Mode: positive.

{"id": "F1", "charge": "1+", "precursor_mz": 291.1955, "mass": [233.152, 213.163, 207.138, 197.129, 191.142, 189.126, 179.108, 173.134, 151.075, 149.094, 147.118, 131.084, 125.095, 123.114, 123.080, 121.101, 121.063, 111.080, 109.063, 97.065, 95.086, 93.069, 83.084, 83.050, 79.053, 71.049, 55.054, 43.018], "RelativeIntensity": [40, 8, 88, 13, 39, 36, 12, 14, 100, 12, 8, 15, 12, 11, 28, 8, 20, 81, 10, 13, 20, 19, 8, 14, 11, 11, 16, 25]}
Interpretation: Composition C18H27O3+; not identified further. Elutes at 1.9 min.
Peak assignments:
43.018: C2H3O+
55.054: C4H7+
71.049: C4H7O+
79.053: C6H7+
83.050: C5H7O+
93.069: C7H9+
95.086: C7H11+
97.065: C6H9O+
111.080: C7H11O+
121.101: C9H13+
123.080: C8H11O+
125.095: C8H13O+
131.084: C10H11+
149.094: C10H13O+
151.075: C9H11O2+
189.126: C13H17O+
191.142: C13H19O+
207.138: C13H19O2+ (loss of C5H8O)
213.163: C16H21+ (loss of C2H6O3)
233.152: C15H21O2+ (loss of C3H6O)

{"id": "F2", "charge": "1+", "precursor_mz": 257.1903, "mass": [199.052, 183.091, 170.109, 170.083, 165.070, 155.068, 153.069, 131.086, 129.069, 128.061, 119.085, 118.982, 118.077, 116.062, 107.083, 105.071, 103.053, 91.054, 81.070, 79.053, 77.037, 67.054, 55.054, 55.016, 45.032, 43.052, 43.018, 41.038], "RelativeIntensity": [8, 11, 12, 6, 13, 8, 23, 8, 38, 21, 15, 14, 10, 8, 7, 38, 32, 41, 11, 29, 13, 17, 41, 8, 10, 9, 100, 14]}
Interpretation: Ion formula probably C18H25O+. Elutes at 2.1 min.
Peak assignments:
41.038: C3H5+
43.018: C2H3O+
45.032: C2H5O+
55.054: C4H7+
67.054: C5H7+
77.037: C6H5+
79.053: C6H7+
81.070: C6H9+
91.054: C7H7+
103.053: C8H7+
105.071: C8H9+
119.085: C9H11+
128.061: C10H8+•
129.069: C10H9+
131.086: C10H11+
170.109: C13H14+•

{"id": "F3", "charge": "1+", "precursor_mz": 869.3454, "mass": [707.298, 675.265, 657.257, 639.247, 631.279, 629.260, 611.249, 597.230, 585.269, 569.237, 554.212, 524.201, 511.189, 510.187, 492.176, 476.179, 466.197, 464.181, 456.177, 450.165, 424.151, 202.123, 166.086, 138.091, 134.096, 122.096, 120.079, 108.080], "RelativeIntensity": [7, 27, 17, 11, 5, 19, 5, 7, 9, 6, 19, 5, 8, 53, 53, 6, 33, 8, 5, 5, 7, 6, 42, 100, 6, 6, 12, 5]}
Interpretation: Ion C42H53N4O16+, likely [M+H]+ of C42H52N4O16; structure open. Class: Tetrapyrroles and derivatives. Elutes at 1.5 min.
Peak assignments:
108.080: C7H10N+
120.079: C8H10N+
122.096: C8H12N+
134.096: C9H12N+
138.091: C8H12NO+
166.086: C9H12NO2+
202.123: C13H16NO+
450.165: C24H24N3O6+
464.181: C25H26N3O6+
476.179: C26H26N3O6+
639.247: C28H39N4O13+

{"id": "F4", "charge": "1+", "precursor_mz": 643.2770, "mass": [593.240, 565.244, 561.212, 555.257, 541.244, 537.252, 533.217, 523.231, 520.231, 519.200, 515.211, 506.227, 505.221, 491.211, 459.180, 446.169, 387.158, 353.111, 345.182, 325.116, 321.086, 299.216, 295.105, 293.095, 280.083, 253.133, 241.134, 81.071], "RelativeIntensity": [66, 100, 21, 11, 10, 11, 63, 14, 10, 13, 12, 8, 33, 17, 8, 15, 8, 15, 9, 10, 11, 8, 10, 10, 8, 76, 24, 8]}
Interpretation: Ion C35H39N4O8+, likely [M+H]+ of C35H38N4O8; structure open. Class: Tetrapyrroles and derivatives. Elutes at 2.5 min.
Peak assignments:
241.134: C15H17N2O+
253.133: C16H17N2O+
295.105: C17H15N2O3+
321.086: C18H13N2O4+
325.116: C18H17N2O4+
353.111: C19H17N2O5+
446.169: C25H24N3O5+
459.180: C28H27O6+
491.211: C23H31N4O8+
515.211: C25H31N4O8+
519.200: C30H31O8+
520.231: C30H34NO7+
537.252: C32H33N4O4+
541.244: C31H33N4O5+
555.257: C32H35N4O5+ (loss of C3H4O3)
561.212: C33H29N4O5+ (loss of C2H10O3)
565.244: C33H33N4O5+ (loss of C2H6O3)
593.240: C34H33N4O6+ (loss of CH6O2)

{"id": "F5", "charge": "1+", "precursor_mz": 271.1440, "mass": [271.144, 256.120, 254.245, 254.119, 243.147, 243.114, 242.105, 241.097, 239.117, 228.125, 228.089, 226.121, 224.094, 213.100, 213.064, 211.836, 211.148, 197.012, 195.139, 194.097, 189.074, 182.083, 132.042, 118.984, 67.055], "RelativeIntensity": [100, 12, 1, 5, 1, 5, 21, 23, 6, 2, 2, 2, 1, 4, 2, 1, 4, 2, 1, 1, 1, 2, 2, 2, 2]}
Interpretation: Ion C16H19N2O2+, likely [M+H]+ of C16H18N2O2; structure open. Elutes at 2.0 min.
Peak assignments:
67.055: C5H7+
194.097: C14H12N+ (loss of C2H7NO2)
213.064: C12H9N2O2+ (loss of C4H10)
213.100: C13H13N2O+ (loss of C3H6O)
226.121: C15H16NO+ (loss of CH3NO)
239.117: C15H15N2O+ (loss of CH4O)
241.097: C14H13N2O2+ (loss of C2H6)
242.105: C14H14N2O2+•
256.120: C15H16N2O2+•
271.144: C16H19N2O2+ (precursor)

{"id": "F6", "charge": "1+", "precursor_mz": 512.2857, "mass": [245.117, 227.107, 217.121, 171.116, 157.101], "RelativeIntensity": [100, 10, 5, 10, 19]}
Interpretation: Ion C26H42NO9+, likely [M+NH4]+ of C26H38O9; structure open. Elutes at 2.8 min.
Peak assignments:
157.101: C12H13+
171.116: C13H15+
217.121: C14H17O2+
227.107: C15H15O2+
245.117: C15H17O3+

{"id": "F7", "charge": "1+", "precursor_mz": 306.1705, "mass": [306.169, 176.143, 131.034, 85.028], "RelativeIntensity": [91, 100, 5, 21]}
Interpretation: Composition C17H24NO4+; not identified further. Elutes at 1.5 min.
Peak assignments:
85.028: C4H5O2+
131.034: C5H7O4+
176.143: C12H18N+
306.169: C17H24NO4+ (precursor)

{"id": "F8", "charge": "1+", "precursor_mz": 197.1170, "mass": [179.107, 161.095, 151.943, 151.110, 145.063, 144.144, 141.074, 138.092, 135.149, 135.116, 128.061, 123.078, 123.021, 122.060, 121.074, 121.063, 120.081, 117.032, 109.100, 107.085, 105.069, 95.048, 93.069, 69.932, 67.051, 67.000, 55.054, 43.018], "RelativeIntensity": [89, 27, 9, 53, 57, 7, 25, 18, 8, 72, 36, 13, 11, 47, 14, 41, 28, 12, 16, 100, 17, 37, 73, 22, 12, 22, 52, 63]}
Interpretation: C11H17O3+ fits the precursor and fragments; [M+H]+ of C11H16O3. Structure not assigned. Elutes at 1.6 min.
Peak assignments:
43.018: C2H3O+
55.054: C4H7+
93.069: C7H9+
95.048: C6H7O+
105.069: C8H9+ (loss of C3H8O3)
107.085: C8H11+ (loss of C3H6O3)
109.100: C8H13+ (loss of C3H4O3)
128.061: C10H8+•
135.116: C10H15+ (loss of CH2O3)
145.063: C10H9O+ (loss of CH8O2)
151.110: C10H15O+ (loss of CH2O2)
161.095: C11H13O+ (loss of 2 H2O)
179.107: C11H15O2+ (loss of H2O)

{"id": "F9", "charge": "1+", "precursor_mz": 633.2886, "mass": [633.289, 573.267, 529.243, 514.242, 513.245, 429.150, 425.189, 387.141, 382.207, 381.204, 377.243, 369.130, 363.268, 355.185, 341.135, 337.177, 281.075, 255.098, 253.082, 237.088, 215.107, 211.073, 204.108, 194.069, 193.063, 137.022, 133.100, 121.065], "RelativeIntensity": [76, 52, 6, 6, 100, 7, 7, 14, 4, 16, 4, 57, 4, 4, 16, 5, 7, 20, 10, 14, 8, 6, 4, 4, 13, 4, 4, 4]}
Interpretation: Ion C31H46NaO12+, likely [M+Na]+ of C31H46O12; structure open. Class: Carboxylic acids and derivatives. Elutes at 3.2 min.
Peak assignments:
121.065: C8H9O+
133.100: C10H13+
137.022: C7H5O3+
211.073: C12H12NaO2+
215.107: C14H15O2+
237.088: C14H14NaO2+
253.082: C14H14NaO3+
255.098: C14H16NaO3+
341.135: C18H22NaO5+
355.185: C20H28NaO4+
363.268: C26H35O+
369.130: C19H22NaO6+
377.243: C24H34NaO2+
425.189: C23H30NaO6+
429.150: C21H26NaO8+
633.289: C31H46NaO12+ (precursor)

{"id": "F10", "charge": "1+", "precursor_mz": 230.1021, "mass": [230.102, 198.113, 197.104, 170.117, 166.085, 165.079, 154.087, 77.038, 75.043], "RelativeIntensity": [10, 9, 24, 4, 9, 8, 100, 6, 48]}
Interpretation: Ion formula probably C10H16NO5+. Elutes at 1.6 min.
Peak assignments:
75.043: C3H7O2+
77.038: C6H5+
154.087: C8H12NO2+ (loss of C2H4O3)
166.085: C9H12NO2+ (loss of CH2O2 + H2O)
230.102: C10H16NO5+ (precursor)

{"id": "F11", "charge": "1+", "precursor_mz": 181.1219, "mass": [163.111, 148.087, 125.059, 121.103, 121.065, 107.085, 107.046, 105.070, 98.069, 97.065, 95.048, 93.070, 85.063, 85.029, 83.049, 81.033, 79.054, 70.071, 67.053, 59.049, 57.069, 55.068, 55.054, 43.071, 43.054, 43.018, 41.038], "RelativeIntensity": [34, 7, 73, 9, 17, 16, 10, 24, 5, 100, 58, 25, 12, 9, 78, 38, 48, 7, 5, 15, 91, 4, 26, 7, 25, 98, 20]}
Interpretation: Composition C11H17O2+; not identified further. Elutes at 1.4 min.
Peak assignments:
41.038: C3H5+
43.018: C2H3O+
43.054: C3H7+
55.054: C4H7+
57.069: C4H9+
59.049: C3H7O+
67.053: C5H7+
79.054: C6H7+
81.033: C5H5O+
83.049: C5H7O+ (loss of C6H10O)
85.029: C4H5O2+ (loss of C7H12)
85.063: C5H9O+ (loss of C6H8O)
93.070: C7H9+ (loss of C4H8O2)
95.048: C6H7O+ (loss of C5H10O)
97.065: C6H9O+ (loss of C5H8O)
105.070: C8H9+ (loss of C3H8O2)
107.085: C8H11+ (loss of C3H6O2)
121.065: C8H9O+ (loss of C3H8O)
125.059: C7H9O2+ (loss of C4H8)
163.111: C11H15O+ (loss of H2O)

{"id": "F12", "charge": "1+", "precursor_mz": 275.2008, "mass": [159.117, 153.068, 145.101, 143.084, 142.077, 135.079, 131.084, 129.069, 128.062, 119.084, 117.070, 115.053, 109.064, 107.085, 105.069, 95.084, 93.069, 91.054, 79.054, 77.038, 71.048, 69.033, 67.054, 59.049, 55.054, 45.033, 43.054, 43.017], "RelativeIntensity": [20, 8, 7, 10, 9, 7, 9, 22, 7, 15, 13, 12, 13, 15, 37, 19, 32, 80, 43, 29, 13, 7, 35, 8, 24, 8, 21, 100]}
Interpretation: Ion C18H27O2+, likely [M+H]+ of C18H26O2; structure open. Elutes at 2.1 min.
Structure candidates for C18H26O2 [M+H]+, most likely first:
0.14 17beta-hydroxy-3-oxo-19-nor-5alpha-androst-1-ene, CC12CCC3C4=CCC(=O)CC4CCC3C1CCC2O
0.86 something else
Peak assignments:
43.017: C2H3O+
43.054: C3H7+
45.033: C2H5O+
55.054: C4H7+
59.049: C3H7O+
67.054: C5H7+
69.033: C4H5O+
71.048: C4H7O+
77.038: C6H5+
79.054: C6H7+
91.054: C7H7+
93.069: C7H9+
95.084: C7H11+
105.069: C8H9+
107.085: C8H11+
109.064: C7H9O+
115.053: C9H7+
117.070: C9H9+
119.084: C9H11+
129.069: C10H9+
135.079: C9H11O+
143.084: C11H11+
145.101: C11H13+
159.117: C12H15+

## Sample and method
Sample origin: Thapsia garganica
Preparation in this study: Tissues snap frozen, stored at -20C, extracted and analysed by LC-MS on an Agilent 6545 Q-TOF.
Project: Thapsia Chemical Defense
Accession: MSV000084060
